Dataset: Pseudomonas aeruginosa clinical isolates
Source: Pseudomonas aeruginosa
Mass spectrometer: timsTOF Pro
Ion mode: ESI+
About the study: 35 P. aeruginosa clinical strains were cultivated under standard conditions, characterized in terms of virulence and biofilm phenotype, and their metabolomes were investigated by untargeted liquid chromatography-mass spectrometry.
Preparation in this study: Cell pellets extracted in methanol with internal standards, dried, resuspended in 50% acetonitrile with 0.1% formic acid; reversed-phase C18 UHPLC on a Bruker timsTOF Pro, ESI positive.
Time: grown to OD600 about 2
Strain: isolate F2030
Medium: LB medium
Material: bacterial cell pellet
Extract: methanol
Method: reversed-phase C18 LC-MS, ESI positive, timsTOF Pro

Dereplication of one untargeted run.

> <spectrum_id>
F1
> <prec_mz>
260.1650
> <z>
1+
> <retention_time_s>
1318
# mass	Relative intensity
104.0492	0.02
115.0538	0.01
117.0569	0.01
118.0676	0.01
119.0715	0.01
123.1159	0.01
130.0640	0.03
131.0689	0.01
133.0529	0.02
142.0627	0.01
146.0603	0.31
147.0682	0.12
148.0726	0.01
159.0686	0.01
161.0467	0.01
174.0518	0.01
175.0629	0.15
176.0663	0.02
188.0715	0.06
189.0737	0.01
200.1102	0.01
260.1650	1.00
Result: 2-heptyl-3-hydroxy-4(1H)-Quinolone, C16H21NO2, [M+H]+, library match (level 2). SMILES CCCCCCCc1[nH]c2ccccc2c(=O)c1O Stereochemistry is not determined.
Peak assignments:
  260.1650 C16H22NO2+ (precursor)
  188.0715 C11H10NO2+ (loss of C5H12)
  175.0629 C10H9NO2+•
  147.0682 C9H9NO+•
  146.0603 C9H8NO+
  104.0492 C7H6N+

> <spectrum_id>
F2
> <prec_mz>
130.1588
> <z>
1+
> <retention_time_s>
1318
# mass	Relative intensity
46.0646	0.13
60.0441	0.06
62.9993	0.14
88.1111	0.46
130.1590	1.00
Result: The ion is C8H20N+.
Peak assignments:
  130.1590 C8H20N+ (precursor)
  88.1111 C5H14N+ (loss of C3H6)
  46.0646 C2H8N+ (loss of C6H12)

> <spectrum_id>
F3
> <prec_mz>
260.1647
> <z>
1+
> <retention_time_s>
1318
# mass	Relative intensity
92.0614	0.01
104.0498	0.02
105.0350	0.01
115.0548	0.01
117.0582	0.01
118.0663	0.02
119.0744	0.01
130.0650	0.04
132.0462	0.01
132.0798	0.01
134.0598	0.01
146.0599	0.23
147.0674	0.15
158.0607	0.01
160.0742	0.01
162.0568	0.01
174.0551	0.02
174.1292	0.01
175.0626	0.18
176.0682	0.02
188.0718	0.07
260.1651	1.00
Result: [M+H]+, C16H21NO2, c12ccccc1[nH]c(CCCCCCC)c(O)c2=O, 2-heptyl-3-hydroxy-4(1H)-Quinolone [level 2] Regioisomers cannot be ruled out by MS2. Compound class: Quinolines and derivatives.
Peak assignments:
  260.1651 C16H22NO2+ (precursor)
  175.0626 C10H9NO2+•
  174.0551 C10H8NO2+ (loss of C6H14)
  147.0674 C9H9NO+•
  146.0599 C9H8NO+
  130.0650 C9H8N+
  104.0498 C7H6N+

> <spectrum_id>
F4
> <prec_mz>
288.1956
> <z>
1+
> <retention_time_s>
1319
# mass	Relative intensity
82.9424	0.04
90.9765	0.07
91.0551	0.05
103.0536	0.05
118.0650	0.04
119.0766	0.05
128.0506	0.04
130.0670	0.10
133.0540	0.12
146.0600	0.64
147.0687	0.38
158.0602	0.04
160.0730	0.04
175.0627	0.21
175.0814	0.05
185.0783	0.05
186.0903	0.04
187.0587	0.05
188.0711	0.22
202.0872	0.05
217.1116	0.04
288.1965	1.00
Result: The ion is C18H26NO2+. Likely class: Quinolines and derivatives.
Peak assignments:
  288.1965 C18H26NO2+ (precursor)
  202.0872 C12H12NO2+ (loss of C6H14)
  188.0711 C11H10NO2+
  175.0627 C10H9NO2+•
  158.0602 C10H8NO+
  147.0687 C9H9NO+•
  146.0600 C9H8NO+
  118.0650 C8H8N+
  103.0536 C8H7+
  91.0551 C7H7+

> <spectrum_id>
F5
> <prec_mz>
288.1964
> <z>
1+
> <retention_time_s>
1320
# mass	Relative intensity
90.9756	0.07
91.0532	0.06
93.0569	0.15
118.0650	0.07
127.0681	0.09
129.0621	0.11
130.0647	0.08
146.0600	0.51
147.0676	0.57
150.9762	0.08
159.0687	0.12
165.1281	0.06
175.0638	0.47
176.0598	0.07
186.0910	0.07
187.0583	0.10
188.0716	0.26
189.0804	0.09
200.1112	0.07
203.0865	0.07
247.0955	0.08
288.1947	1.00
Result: The ion is C18H26NO2+. Likely class: Quinolines and derivatives.
Peak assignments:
  288.1947 C18H26NO2+ (precursor)
  188.0716 C11H10NO2+
  186.0910 C12H12NO+
  175.0638 C10H9NO2+•
  165.1281 C11H17O+
  159.0687 C10H9NO+•
  147.0676 C9H9NO+•
  146.0600 C9H8NO+
  130.0647 C9H8N+
  118.0650 C8H8N+
  93.0569 C6H7N+•

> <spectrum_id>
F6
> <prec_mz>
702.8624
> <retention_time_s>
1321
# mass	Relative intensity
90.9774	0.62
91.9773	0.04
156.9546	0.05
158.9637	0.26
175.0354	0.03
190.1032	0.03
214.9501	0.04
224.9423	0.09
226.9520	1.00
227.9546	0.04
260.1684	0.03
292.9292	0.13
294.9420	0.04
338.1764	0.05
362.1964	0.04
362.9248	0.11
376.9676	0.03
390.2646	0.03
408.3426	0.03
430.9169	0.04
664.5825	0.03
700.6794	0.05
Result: Unassigned.

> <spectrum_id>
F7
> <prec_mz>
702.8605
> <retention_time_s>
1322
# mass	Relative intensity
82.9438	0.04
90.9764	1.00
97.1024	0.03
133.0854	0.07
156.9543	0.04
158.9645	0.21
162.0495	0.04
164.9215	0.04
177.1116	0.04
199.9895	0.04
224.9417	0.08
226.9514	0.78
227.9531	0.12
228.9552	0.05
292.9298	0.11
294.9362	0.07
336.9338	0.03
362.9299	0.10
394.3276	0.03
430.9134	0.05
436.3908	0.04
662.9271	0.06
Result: Unknown.

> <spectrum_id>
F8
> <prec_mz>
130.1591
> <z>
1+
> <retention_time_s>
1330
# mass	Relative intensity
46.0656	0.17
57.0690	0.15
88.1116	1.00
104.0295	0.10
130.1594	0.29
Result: The ion is C8H20N+. Likely class: Organonitrogen compounds.
Peak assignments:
  130.1594 C8H20N+ (precursor)
  88.1116 C5H14N+ (loss of C3H6)
  57.0690 C4H9+ (loss of C4H11N)
  46.0656 C2H8N+ (loss of C6H12)

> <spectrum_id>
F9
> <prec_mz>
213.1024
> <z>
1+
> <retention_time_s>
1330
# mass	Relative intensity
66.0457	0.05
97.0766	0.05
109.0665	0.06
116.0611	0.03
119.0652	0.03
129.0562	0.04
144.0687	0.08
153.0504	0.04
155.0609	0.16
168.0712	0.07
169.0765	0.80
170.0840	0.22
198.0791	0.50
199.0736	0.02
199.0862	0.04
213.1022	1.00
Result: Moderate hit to Harmine, COc1ccc2c(c1)[nH]c1c(C)nccc12; C13H12N2O as [M+H]+. The formula is firmer than the structure.
Peak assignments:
  213.1022 C13H13N2O+ (precursor)
  198.0791 C12H10N2O+•
  170.0840 C11H10N2+•
  169.0765 C11H9N2+ (loss of C2H4O)
  155.0609 C10H7N2+ (loss of C3H6O)

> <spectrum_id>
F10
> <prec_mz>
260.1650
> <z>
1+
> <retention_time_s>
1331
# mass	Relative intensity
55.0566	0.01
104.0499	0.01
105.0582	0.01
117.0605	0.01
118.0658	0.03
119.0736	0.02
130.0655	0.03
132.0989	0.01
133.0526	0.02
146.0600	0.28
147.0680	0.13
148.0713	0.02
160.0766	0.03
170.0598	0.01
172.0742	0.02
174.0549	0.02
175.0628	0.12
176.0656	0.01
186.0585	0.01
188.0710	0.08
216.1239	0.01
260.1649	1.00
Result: Tentative: 2-heptyl-3-hydroxy-4(1H)-Quinolone (C16H21NO2, [M+H]+), c1(O)c(CCCCCCC)[nH]c2ccccc2c1=O, or a close isomer. Class: Quinolines and derivatives.
Peak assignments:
  260.1649 C16H22NO2+ (precursor)
  188.0710 C11H10NO2+ (loss of C5H12)
  175.0628 C10H9NO2+•
  174.0549 C10H8NO2+ (loss of C6H14)
  160.0766 C10H10NO+
  147.0680 C9H9NO+•
  146.0600 C9H8NO+
  130.0655 C9H8N+
  118.0658 C8H8N+
  104.0499 C7H6N+

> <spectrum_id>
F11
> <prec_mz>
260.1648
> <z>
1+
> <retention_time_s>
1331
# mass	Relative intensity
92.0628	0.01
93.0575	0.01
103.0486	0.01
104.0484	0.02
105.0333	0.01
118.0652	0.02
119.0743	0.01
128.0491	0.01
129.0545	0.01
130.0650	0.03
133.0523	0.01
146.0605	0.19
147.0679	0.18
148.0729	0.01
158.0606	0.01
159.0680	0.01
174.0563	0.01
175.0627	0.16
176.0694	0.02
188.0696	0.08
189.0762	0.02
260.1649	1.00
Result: [M+H]+ of C16H21NO2. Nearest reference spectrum 2-heptyl-3-hydroxy-4(1H)-Quinolone, C(C)CCCCCc1[nH]c2ccccc2c(=O)c1O; the fit is partial, so an isomer is as likely. Class: Organoheterocyclic compounds > Quinolines and derivatives.
Peak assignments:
  260.1649 C16H22NO2+ (precursor)
  175.0627 C10H9NO2+•
  147.0679 C9H9NO+•
  146.0605 C9H8NO+
  130.0650 C9H8N+
  118.0652 C8H8N+

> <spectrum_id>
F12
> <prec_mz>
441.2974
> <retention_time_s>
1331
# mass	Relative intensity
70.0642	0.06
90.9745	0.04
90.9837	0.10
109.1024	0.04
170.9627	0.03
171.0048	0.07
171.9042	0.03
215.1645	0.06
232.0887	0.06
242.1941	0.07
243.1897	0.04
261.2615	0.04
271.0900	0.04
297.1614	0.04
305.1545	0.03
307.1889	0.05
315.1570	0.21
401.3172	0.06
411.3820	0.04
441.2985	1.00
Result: Unknown.

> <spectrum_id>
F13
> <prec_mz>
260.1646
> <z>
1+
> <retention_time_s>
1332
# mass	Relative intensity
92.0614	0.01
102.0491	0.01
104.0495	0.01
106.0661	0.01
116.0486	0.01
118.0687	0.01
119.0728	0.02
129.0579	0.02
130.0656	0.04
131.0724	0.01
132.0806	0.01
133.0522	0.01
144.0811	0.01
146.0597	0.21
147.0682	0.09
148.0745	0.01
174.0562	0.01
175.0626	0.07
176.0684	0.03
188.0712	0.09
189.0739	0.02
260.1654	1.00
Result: Tentative: 2-heptyl-3-hydroxy-4(1H)-Quinolone (C16H21NO2, [M+H]+), CCCCCCCc1[nH]c2ccccc2c(=O)c1O, or a close isomer.
Peak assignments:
  260.1654 C16H22NO2+ (precursor)
  188.0712 C11H10NO2+ (loss of C5H12)
  175.0626 C10H9NO2+•
  147.0682 C9H9NO+•
  146.0597 C9H8NO+
  130.0656 C9H8N+
  104.0495 C7H6N+

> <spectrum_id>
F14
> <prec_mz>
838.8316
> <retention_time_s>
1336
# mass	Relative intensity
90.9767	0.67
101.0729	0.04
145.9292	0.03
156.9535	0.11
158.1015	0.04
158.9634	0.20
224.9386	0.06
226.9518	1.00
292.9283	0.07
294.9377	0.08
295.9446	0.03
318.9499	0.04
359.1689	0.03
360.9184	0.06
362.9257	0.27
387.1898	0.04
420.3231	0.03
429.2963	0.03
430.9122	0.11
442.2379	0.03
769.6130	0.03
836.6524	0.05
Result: No annotation.

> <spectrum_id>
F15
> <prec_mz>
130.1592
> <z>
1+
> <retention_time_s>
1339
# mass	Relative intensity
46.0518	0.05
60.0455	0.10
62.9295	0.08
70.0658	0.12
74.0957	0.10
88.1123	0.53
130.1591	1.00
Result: The ion is C8H20N+.
Peak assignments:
  130.1591 C8H20N+ (precursor)
  88.1123 C5H14N+ (loss of C3H6)
  74.0957 C4H12N+ (loss of C4H8)

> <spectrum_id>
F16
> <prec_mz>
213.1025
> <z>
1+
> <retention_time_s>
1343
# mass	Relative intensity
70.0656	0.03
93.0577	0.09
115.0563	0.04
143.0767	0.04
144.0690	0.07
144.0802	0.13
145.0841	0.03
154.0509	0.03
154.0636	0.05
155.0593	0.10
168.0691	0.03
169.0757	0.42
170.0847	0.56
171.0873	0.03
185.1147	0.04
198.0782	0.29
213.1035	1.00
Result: Putatively Harmine (C13H12N2O, [M+H]+): c1cc2c(cc1OC)[nH]c1c(C)nccc12 No standard was run, so an isomer is possible.
Peak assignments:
  213.1035 C13H13N2O+ (precursor)
  198.0782 C12H10N2O+•
  170.0847 C11H10N2+•
  169.0757 C11H9N2+ (loss of C2H4O)
  144.0802 C10H10N+ (loss of C3H3NO)
  93.0577 C6H7N+•

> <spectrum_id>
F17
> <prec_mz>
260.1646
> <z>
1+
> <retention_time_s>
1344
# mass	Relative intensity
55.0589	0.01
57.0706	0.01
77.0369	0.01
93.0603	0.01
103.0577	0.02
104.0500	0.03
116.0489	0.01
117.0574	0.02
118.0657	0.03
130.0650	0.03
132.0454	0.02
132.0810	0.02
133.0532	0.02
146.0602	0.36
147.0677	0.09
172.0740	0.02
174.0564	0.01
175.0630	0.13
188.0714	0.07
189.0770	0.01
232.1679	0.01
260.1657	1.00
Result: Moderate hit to 2-heptyl-3-hydroxy-4(1H)-Quinolone, Oc1c(CCCCCCC)[nH]c2ccccc2c1=O; C16H21NO2 as [M+H]+. The formula is firmer than the structure. Class: Organoheterocyclic compounds > Quinolines and derivatives.
Peak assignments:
  260.1657 C16H22NO2+ (precursor)
  188.0714 C11H10NO2+ (loss of C5H12)
  175.0630 C10H9NO2+•
  147.0677 C9H9NO+•
  146.0602 C9H8NO+
  132.0810 C9H10N+
  132.0454 C8H6NO+
  130.0650 C9H8N+
  118.0657 C8H8N+
  116.0489 C8H6N+
  104.0500 C7H6N+

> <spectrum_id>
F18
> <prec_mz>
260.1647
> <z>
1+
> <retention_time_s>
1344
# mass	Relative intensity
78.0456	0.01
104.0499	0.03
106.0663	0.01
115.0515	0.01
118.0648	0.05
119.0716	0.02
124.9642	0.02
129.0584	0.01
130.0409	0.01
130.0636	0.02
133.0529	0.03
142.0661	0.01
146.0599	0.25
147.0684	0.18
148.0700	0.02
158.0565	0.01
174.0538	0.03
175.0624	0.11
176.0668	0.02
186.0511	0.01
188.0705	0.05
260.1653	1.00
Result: [M+H]+ of C16H21NO2. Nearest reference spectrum 2-heptyl-3-hydroxy-4(1H)-Quinolone, C(CC)CCCCc1[nH]c2ccccc2c(=O)c1O; the fit is partial, so an isomer is as likely.
Peak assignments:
  260.1653 C16H22NO2+ (precursor)
  188.0705 C11H10NO2+ (loss of C5H12)
  175.0624 C10H9NO2+•
  147.0684 C9H9NO+•
  146.0599 C9H8NO+
  142.0661 C10H8N+
  133.0529 C8H7NO+•
  118.0648 C8H8N+
  104.0499 C7H6N+

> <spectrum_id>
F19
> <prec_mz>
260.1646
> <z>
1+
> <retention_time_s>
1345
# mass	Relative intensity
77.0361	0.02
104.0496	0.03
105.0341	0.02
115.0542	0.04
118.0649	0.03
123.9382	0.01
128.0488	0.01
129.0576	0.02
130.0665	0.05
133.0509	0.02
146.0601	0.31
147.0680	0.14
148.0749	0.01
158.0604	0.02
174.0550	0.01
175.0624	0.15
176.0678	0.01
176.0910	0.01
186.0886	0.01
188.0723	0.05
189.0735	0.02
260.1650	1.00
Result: Formula C16H21NO2, ion [M+H]+. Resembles 2-heptyl-3-hydroxy-4(1H)-Quinolone (CCCCCCCc1[nH]c2ccccc2c(=O)c1O) but not peak for peak; possibly an isomer.
Peak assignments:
  260.1650 C16H22NO2+ (precursor)
  175.0624 C10H9NO2+•
  174.0550 C10H8NO2+ (loss of C6H14)
  147.0680 C9H9NO+•
  146.0601 C9H8NO+
  128.0488 C9H6N+
  118.0649 C8H8N+
  115.0542 C9H7+
  105.0341 C7H5O+
  104.0496 C7H6N+

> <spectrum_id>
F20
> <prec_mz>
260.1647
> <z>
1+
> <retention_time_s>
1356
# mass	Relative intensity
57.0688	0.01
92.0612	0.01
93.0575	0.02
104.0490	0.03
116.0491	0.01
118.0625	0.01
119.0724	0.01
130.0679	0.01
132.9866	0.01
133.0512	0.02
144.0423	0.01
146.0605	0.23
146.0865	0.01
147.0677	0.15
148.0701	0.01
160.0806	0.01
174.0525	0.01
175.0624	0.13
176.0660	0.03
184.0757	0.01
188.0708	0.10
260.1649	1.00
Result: Level 3: C16H21NO2 | [M+H]+ | 2-heptyl-3-hydroxy-4(1H)-Quinolone or isomer | C(CCC)CCCc1[nH]c2ccccc2c(=O)c1O.
Peak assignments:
  260.1649 C16H22NO2+ (precursor)
  188.0708 C11H10NO2+ (loss of C5H12)
  175.0624 C10H9NO2+•
  147.0677 C9H9NO+•
  146.0605 C9H8NO+
  104.0490 C7H6N+

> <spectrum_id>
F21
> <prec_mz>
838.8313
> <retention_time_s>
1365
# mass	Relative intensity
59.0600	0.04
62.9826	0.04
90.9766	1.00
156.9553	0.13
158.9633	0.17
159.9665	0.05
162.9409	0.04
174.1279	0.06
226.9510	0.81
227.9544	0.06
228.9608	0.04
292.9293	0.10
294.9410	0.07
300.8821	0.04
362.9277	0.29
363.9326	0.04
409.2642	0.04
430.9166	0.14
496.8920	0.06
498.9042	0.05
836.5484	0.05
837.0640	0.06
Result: Unassigned.

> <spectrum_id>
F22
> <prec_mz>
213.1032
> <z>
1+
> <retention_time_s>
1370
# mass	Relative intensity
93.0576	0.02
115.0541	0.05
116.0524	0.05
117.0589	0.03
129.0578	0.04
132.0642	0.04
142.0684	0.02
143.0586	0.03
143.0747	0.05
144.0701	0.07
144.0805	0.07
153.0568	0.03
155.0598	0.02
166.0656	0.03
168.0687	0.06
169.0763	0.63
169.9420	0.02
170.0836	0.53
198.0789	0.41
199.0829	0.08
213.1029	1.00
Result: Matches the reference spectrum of Harmine. Formula C13H12N2O, ion [M+H]+, structure COc1ccc2c(c1)[nH]c1c(C)nccc12.
Peak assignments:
  213.1029 C13H13N2O+ (precursor)
  198.0789 C12H10N2O+•
  170.0836 C11H10N2+•
  169.0763 C11H9N2+ (loss of C2H4O)
  155.0598 C10H7N2+ (loss of C3H6O)
  144.0805 C10H10N+ (loss of C3H3NO)
  115.0541 C9H7+ (loss of C4H6N2O)

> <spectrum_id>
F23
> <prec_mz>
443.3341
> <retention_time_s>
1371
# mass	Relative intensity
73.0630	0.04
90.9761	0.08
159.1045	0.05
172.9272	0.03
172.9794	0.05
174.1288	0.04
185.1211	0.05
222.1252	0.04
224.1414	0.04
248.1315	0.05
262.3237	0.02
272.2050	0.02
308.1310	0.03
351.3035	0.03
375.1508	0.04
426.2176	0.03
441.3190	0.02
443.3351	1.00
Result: Not annotated.

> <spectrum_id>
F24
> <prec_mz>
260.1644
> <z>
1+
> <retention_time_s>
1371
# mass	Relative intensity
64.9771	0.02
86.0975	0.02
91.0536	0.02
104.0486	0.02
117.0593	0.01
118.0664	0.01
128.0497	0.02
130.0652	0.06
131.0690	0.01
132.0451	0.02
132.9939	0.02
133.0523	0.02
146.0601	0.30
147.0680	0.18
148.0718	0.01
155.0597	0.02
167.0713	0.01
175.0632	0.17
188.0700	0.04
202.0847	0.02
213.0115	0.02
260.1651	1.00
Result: Level 3: C16H21NO2 | [M+H]+ | 2-heptyl-3-hydroxy-4(1H)-Quinolone or isomer | CCCCCCCc1[nH]c2ccccc2c(=O)c1O. Belongs to Organoheterocyclic compounds / Quinolines and derivatives.
Peak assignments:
  260.1651 C16H22NO2+ (precursor)
  188.0700 C11H10NO2+ (loss of C5H12)
  175.0632 C10H9NO2+•
  147.0680 C9H9NO+•
  146.0601 C9H8NO+
  130.0652 C9H8N+
  104.0486 C7H6N+

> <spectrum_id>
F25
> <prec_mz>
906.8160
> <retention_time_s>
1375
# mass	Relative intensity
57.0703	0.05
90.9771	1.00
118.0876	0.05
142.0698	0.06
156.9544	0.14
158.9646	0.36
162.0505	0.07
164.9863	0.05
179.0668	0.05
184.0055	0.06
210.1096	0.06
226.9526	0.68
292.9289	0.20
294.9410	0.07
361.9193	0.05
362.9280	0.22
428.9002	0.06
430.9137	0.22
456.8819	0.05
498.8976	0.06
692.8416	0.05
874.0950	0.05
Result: No confident match or formula.
